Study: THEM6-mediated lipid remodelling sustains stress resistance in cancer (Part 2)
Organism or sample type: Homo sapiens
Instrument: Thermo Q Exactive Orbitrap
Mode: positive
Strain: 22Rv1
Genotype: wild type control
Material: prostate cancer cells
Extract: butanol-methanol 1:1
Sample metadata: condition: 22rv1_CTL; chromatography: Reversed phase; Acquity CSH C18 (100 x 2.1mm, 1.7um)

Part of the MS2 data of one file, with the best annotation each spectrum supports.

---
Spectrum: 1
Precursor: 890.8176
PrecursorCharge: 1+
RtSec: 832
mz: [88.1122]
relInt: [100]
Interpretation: The ion is C56H108NO6+.

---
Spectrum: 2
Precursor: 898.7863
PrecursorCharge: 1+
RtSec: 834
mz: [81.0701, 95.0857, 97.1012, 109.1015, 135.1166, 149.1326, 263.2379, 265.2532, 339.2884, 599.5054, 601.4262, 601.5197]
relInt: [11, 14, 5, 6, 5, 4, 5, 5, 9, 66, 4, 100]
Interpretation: Lipid: TG 54:5 (C57H100O6, [M+NH4]+).
Peaks:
- m/z 81.0701 C6H9+
- m/z 95.0857 C7H11+
- m/z 97.1012 C7H13+
- m/z 109.1015 C8H13+
- m/z 135.1166 C10H15+
- m/z 149.1326 C11H17+
- m/z 263.2379 C18H31O+
- m/z 265.2532 C18H33O+
- m/z 339.2884 C21H39O3+
- m/z 599.5054 C39H67O4+
- m/z 601.5197 C39H69O4+

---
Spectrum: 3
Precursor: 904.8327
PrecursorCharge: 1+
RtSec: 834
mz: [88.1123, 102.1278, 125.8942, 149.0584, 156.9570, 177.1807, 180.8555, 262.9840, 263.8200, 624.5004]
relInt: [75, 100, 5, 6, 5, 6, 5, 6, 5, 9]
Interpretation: The ion is C57H110NO6+.

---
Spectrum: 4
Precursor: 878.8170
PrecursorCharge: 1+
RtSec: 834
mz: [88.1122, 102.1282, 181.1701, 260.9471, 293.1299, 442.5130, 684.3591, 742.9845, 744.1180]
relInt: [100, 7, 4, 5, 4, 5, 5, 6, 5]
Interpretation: The ion is C55H108NO6+.

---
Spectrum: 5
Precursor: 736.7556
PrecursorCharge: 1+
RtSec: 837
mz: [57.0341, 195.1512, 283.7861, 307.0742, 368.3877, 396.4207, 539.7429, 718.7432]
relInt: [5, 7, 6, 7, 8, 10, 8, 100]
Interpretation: C48H98NO3+; most likely C48H97NO3 as [M+H]+. No structure assigned.
Peaks:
- m/z 57.0341 C3H5O+
- m/z 368.3877 C24H50NO+
- m/z 396.4207 C26H54NO+
- m/z 718.7432 C48H96NO2+ (loss of H2O)

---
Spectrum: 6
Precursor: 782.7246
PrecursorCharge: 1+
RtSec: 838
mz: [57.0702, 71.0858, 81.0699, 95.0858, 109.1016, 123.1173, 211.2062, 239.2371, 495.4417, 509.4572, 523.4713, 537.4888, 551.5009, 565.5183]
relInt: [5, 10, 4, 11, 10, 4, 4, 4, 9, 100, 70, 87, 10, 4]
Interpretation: [M+NH4]+ of TG 45:0, C48H92O6 (rule-based lipid annotation). Sum composition; the individual chains are not resolved.
Peaks:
- m/z 57.0702 C4H9+
- m/z 71.0858 C5H11+
- m/z 81.0699 C6H9+
- m/z 95.0858 C7H11+
- m/z 109.1016 C8H13+
- m/z 123.1173 C9H15+
- m/z 211.2062 C14H27O+
- m/z 239.2371 C16H31O+
- m/z 495.4417 C31H59O4+
- m/z 509.4572 C32H61O4+
- m/z 523.4713 C33H63O4+
- m/z 537.4888 C34H65O4+
- m/z 565.5183 C36H69O4+

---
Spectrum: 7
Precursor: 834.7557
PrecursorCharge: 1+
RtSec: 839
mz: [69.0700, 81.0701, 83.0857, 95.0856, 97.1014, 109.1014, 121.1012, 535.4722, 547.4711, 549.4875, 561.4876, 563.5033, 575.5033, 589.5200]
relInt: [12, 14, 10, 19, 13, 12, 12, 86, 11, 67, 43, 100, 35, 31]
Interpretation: [M+NH4]+ of TG 49:2, C52H96O6 (rule-based lipid annotation).
Peaks:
- m/z 69.0700 C5H9+
- m/z 81.0701 C6H9+
- m/z 83.0857 C6H11+
- m/z 95.0856 C7H11+
- m/z 97.1014 C7H13+
- m/z 109.1014 C8H13+
- m/z 121.1012 C9H13+
- m/z 535.4722 C34H63O4+
- m/z 547.4711 C35H63O4+
- m/z 549.4875 C35H65O4+
- m/z 561.4876 C36H65O4+
- m/z 563.5033 C36H67O4+
- m/z 575.5033 C37H67O4+
- m/z 589.5200 C38H69O4+

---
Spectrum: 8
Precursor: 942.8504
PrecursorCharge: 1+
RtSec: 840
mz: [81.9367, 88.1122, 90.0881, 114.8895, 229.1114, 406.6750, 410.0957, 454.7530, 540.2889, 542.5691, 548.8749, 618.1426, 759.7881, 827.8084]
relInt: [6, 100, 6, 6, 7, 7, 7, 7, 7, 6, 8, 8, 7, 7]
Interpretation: The ion is C60H112NO6+.
Peaks:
- m/z 542.5691 C38H72N+
- m/z 827.8084 C52H107O6+ (loss of C8H5N)

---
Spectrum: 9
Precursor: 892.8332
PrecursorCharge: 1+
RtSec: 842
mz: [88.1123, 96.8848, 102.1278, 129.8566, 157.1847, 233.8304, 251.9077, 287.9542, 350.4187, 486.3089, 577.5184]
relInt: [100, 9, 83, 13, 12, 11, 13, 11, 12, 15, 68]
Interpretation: The ion is C56H110NO6+.
Peaks:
- m/z 577.5184 C37H69O4+

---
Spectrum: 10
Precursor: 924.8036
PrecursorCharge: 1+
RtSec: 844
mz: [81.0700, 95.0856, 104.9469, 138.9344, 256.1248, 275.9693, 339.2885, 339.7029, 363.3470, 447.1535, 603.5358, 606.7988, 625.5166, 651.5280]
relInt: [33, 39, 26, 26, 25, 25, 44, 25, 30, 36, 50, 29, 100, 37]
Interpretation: [M+NH4]+ of TG 56:6, C59H102O6 (rule-based lipid annotation).
Peaks:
- m/z 81.0700 C6H9+
- m/z 95.0856 C7H11+
- m/z 256.1248 C20H16+•
- m/z 339.2885 C21H39O3+
- m/z 603.5358 C39H71O4+
- m/z 625.5166 C41H69O4+

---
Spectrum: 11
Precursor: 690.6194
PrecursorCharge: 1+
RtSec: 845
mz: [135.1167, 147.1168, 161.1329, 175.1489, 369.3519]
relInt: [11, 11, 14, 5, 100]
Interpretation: [M+NH4]+ of CE 20:4, C47H76O2 (rule-based lipid annotation).
Peaks:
- m/z 135.1167 C10H15+
- m/z 147.1168 C11H15+
- m/z 161.1329 C12H17+
- m/z 175.1489 C13H19+
- m/z 369.3519 C27H45+

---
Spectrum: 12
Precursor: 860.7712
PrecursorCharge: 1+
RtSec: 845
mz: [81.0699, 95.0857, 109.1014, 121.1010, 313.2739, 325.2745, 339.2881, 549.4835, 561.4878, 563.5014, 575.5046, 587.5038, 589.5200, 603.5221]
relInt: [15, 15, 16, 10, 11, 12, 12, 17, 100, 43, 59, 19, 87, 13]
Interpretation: [M+NH4]+ of TG 51:3, C54H98O6 (rule-based lipid annotation).
Peaks:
- m/z 81.0699 C6H9+
- m/z 95.0857 C7H11+
- m/z 109.1014 C8H13+
- m/z 121.1010 C9H13+
- m/z 313.2739 C19H37O3+
- m/z 325.2745 C20H37O3+
- m/z 339.2881 C21H39O3+
- m/z 561.4878 C36H65O4+
- m/z 563.5014 C36H67O4+
- m/z 575.5046 C37H67O4+
- m/z 587.5038 C38H67O4+
- m/z 589.5200 C38H69O4+
- m/z 603.5221 C38H69NO4+•

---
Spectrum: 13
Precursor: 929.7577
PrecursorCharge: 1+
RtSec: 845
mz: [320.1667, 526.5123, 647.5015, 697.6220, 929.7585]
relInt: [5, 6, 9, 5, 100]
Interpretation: Ion formula probably C59H102NaO6+.
Peaks:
- m/z 526.5123 C37H66O+•
- m/z 929.7585 C59H102NaO6+ (precursor)

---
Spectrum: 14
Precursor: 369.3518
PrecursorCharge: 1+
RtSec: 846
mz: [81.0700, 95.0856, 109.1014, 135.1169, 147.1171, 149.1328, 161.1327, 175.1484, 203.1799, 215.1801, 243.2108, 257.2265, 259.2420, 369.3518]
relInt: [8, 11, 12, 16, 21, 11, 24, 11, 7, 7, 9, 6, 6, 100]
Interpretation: The ion is C27H45+.
Peaks:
- m/z 81.0700 C6H9+
- m/z 95.0856 C7H11+
- m/z 109.1014 C8H13+
- m/z 135.1169 C10H15+
- m/z 147.1171 C11H15+
- m/z 149.1328 C11H17+
- m/z 161.1327 C12H17+
- m/z 175.1484 C13H19+ (loss of C14H26)
- m/z 203.1799 C15H23+ (loss of C12H22)
- m/z 215.1801 C16H23+ (loss of C11H22)
- m/z 243.2108 C18H27+ (loss of C9H18)
- m/z 257.2265 C19H29+ (loss of C8H16)
- m/z 259.2420 C19H31+ (loss of C8H14)
- m/z 369.3518 C27H45+ (precursor)

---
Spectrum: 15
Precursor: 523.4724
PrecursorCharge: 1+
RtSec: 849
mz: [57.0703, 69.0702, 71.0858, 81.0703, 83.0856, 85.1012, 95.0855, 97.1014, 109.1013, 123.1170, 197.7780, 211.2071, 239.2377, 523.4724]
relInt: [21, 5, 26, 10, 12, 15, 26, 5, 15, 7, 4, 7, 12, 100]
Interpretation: The ion is C33H63O4+.
Peaks:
- m/z 57.0703 C4H9+
- m/z 69.0702 C5H9+
- m/z 71.0858 C5H11+
- m/z 81.0703 C6H9+
- m/z 83.0856 C6H11+
- m/z 85.1012 C6H13+
- m/z 95.0855 C7H11+
- m/z 97.1014 C7H13+
- m/z 109.1013 C8H13+
- m/z 123.1170 C9H15+
- m/z 239.2377 C16H31O+
- m/z 523.4724 C33H63O4+ (precursor)

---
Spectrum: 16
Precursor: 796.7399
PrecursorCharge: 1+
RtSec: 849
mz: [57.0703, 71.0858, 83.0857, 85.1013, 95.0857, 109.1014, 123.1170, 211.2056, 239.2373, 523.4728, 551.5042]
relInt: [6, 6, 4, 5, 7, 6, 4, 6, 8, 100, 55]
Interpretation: triacylglycerol; TG 46:0; C49H94O6; [M+NH4]+.
Peaks:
- m/z 57.0703 C4H9+
- m/z 71.0858 C5H11+
- m/z 83.0857 C6H11+
- m/z 85.1013 C6H13+
- m/z 95.0857 C7H11+
- m/z 109.1014 C8H13+
- m/z 123.1170 C9H15+
- m/z 211.2056 C14H27O+
- m/z 239.2373 C16H31O+
- m/z 523.4728 C33H63O4+
- m/z 551.5042 C35H67O4+

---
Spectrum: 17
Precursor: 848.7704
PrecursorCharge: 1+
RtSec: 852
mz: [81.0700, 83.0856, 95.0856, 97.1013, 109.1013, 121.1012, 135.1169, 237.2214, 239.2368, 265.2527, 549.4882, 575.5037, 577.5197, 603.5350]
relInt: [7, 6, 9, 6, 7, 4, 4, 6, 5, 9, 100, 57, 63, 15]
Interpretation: Level 3: TG 50:2 | C53H98O6 | [M+NH4]+.
Peaks:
- m/z 81.0700 C6H9+
- m/z 83.0856 C6H11+
- m/z 95.0856 C7H11+
- m/z 97.1013 C7H13+
- m/z 109.1013 C8H13+
- m/z 121.1012 C9H13+
- m/z 135.1169 C10H15+
- m/z 237.2214 C16H29O+
- m/z 239.2368 C16H31O+
- m/z 265.2527 C18H33O+
- m/z 549.4882 C35H65O4+
- m/z 575.5037 C37H67O4+
- m/z 577.5197 C37H69O4+
- m/z 603.5350 C39H71O4+

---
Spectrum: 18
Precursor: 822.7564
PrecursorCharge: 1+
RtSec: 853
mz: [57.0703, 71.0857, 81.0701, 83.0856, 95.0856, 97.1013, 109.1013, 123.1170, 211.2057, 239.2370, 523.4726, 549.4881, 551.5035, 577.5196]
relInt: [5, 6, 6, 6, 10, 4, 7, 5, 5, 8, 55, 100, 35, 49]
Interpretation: Level 3: TG 48:1 | C51H96O6 | [M+NH4]+.
Peaks:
- m/z 57.0703 C4H9+
- m/z 71.0857 C5H11+
- m/z 81.0701 C6H9+
- m/z 83.0856 C6H11+
- m/z 95.0856 C7H11+
- m/z 97.1013 C7H13+
- m/z 109.1013 C8H13+
- m/z 123.1170 C9H15+
- m/z 211.2057 C14H27O+
- m/z 239.2370 C16H31O+
- m/z 523.4726 C33H63O4+
- m/z 549.4881 C35H65O4+
- m/z 551.5035 C35H67O4+
- m/z 577.5196 C37H69O4+

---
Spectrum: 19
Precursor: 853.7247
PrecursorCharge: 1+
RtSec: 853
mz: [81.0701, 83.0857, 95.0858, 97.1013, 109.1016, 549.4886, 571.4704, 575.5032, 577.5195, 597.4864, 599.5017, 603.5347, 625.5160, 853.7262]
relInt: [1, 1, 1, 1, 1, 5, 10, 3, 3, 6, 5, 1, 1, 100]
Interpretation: C53H98NaO6+; most likely C53H98O6 as [M+Na]+. No structure assigned.
Peaks:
- m/z 81.0701 C6H9+
- m/z 83.0857 C6H11+
- m/z 95.0858 C7H11+
- m/z 97.1013 C7H13+
- m/z 109.1016 C8H13+
- m/z 597.4864 C37H66NaO4+
- m/z 625.5160 C39H70NaO4+
- m/z 853.7262 C53H98NaO6+ (precursor)

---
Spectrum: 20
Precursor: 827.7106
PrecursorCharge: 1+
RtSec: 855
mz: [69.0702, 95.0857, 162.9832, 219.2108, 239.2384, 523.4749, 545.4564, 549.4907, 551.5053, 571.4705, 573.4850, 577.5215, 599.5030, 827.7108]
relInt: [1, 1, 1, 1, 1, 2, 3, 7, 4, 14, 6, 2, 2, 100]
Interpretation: C51H96NaO6+; most likely C51H96O6 as [M+Na]+. No structure assigned.
Peaks:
- m/z 69.0702 C5H9+
- m/z 95.0857 C7H11+
- m/z 219.2108 C16H27+
- m/z 239.2384 C16H31O+
- m/z 523.4749 C33H63O4+
- m/z 549.4907 C35H65O4+
- m/z 551.5053 C35H67O4+
- m/z 571.4705 C35H64NaO4+
- m/z 573.4850 C35H66NaO4+
- m/z 577.5215 C37H69O4+
- m/z 599.5030 C37H68NaO4+
- m/z 827.7108 C51H96NaO6+ (precursor)

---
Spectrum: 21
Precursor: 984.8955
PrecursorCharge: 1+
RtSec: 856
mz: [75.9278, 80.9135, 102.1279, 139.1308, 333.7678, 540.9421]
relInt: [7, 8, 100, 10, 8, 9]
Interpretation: The ion is C63H118NO6+.

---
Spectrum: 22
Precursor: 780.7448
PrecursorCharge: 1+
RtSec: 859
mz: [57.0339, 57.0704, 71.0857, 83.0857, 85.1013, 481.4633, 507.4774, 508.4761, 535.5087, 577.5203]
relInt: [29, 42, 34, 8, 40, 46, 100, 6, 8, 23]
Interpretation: C49H98NO5+; most likely C49H94O5 as [M+NH4]+. No structure assigned.
Peaks:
- m/z 57.0339 C3H5O+
- m/z 57.0704 C4H9+
- m/z 71.0857 C5H11+
- m/z 83.0857 C6H11+
- m/z 85.1013 C6H13+
- m/z 481.4633 C31H61O3+
- m/z 507.4774 C33H63O3+
- m/z 535.5087 C35H67O3+

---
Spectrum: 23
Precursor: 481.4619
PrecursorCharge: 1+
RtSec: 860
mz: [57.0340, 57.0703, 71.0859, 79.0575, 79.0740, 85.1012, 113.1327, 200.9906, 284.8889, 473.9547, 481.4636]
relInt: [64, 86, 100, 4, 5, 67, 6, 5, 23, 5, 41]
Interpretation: Precursor ion composition C31H61O3+; no structure assigned. May be an in-source fragment of 22.
Peaks:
- m/z 57.0340 C3H5O+
- m/z 57.0703 C4H9+
- m/z 71.0859 C5H11+
- m/z 85.1012 C6H13+
- m/z 113.1327 C8H17+
- m/z 481.4636 C31H61O3+ (precursor)

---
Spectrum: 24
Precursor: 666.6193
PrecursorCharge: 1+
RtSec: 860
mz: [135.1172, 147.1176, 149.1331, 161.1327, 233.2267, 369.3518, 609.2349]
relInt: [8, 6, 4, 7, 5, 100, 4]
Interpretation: CE 18:2, C45H76O2, [M+NH4]+; cholesteryl ester by its class-specific fragments.
Peaks:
- m/z 135.1172 C10H15+
- m/z 147.1176 C11H15+
- m/z 149.1331 C11H17+
- m/z 161.1327 C12H17+
- m/z 233.2267 C17H29+
- m/z 369.3518 C27H45+

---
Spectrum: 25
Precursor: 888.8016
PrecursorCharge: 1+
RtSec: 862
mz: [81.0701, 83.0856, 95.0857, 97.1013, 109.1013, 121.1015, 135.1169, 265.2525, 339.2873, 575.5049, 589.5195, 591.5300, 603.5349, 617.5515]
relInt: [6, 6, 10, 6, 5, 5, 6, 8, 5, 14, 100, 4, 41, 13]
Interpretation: triacylglycerol; TG 53:3; C56H102O6; [M+NH4]+.
Peaks:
- m/z 81.0701 C6H9+
- m/z 83.0856 C6H11+
- m/z 95.0857 C7H11+
- m/z 97.1013 C7H13+
- m/z 109.1013 C8H13+
- m/z 121.1015 C9H13+
- m/z 135.1169 C10H15+
- m/z 265.2525 C18H33O+
- m/z 575.5049 C37H67O4+
- m/z 589.5195 C38H69O4+
- m/z 603.5349 C39H71O4+
- m/z 617.5515 C40H73O4+

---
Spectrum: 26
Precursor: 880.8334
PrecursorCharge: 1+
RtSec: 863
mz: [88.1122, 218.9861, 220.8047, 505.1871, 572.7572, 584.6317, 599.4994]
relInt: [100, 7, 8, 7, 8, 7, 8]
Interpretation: The ion is C55H110NO6+.

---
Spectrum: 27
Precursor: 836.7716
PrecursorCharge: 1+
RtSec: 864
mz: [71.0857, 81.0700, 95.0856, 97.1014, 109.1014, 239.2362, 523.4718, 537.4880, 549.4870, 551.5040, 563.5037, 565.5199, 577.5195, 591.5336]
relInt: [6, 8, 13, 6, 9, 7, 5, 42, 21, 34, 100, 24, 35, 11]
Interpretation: [M+NH4]+ of TG 49:1, C52H98O6 (rule-based lipid annotation).
Peaks:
- m/z 71.0857 C5H11+
- m/z 81.0700 C6H9+
- m/z 95.0856 C7H11+
- m/z 97.1014 C7H13+
- m/z 109.1014 C8H13+
- m/z 239.2362 C16H31O+
- m/z 523.4718 C33H63O4+
- m/z 537.4880 C34H65O4+
- m/z 549.4870 C35H65O4+
- m/z 551.5040 C35H67O4+
- m/z 563.5037 C36H67O4+
- m/z 565.5199 C36H69O4+
- m/z 577.5195 C37H69O4+
- m/z 591.5336 C38H71O4+

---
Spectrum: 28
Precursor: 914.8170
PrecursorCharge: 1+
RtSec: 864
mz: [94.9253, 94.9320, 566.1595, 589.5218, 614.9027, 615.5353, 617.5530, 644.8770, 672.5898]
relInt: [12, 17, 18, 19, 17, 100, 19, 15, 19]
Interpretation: Ion formula probably C58H108NO6+.
Peaks:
- m/z 589.5218 C38H69O4+
- m/z 615.5353 C40H71O4+
- m/z 617.5530 C40H73O4+
- m/z 672.5898 C43H78NO4+

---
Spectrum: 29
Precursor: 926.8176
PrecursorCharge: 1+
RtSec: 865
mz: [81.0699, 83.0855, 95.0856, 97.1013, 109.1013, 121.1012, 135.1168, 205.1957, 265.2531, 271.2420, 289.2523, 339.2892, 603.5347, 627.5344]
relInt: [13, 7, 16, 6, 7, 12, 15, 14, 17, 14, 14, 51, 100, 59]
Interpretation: Level 3: TG 56:5 | C59H104O6 | [M+NH4]+. Sum composition; the individual chains are not resolved.
Peaks:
- m/z 81.0699 C6H9+
- m/z 83.0855 C6H11+
- m/z 95.0856 C7H11+
- m/z 97.1013 C7H13+
- m/z 109.1013 C8H13+
- m/z 121.1012 C9H13+
- m/z 135.1168 C10H15+
- m/z 205.1957 C15H25+
- m/z 265.2531 C18H33O+
- m/z 271.2420 C20H31+
- m/z 289.2523 C20H33O+
- m/z 339.2892 C21H39O3+
- m/z 603.5347 C39H71O4+
- m/z 627.5344 C41H71O4+

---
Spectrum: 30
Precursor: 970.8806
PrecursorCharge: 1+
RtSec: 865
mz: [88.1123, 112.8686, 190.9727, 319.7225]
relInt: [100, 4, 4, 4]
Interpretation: The ion is C62H116NO6+.

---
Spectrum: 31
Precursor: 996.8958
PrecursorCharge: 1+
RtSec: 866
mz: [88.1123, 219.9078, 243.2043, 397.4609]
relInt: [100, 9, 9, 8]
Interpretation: The ion is C64H118NO6+.

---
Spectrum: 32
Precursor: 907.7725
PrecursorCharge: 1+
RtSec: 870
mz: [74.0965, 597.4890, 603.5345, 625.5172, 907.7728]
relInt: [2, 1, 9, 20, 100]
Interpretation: C57H104NaO6+; most likely C57H104O6 as [M+Na]+. No structure assigned.

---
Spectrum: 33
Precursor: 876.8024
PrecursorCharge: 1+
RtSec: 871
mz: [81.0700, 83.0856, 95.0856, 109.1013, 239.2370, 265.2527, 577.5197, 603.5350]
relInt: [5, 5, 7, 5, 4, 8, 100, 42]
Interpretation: Lipid: TG 52:2 (C55H102O6, [M+NH4]+).
Peaks:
- m/z 81.0700 C6H9+
- m/z 83.0856 C6H11+
- m/z 95.0856 C7H11+
- m/z 109.1013 C8H13+
- m/z 239.2370 C16H31O+
- m/z 265.2527 C18H33O+
- m/z 577.5197 C37H69O4+
- m/z 603.5350 C39H71O4+
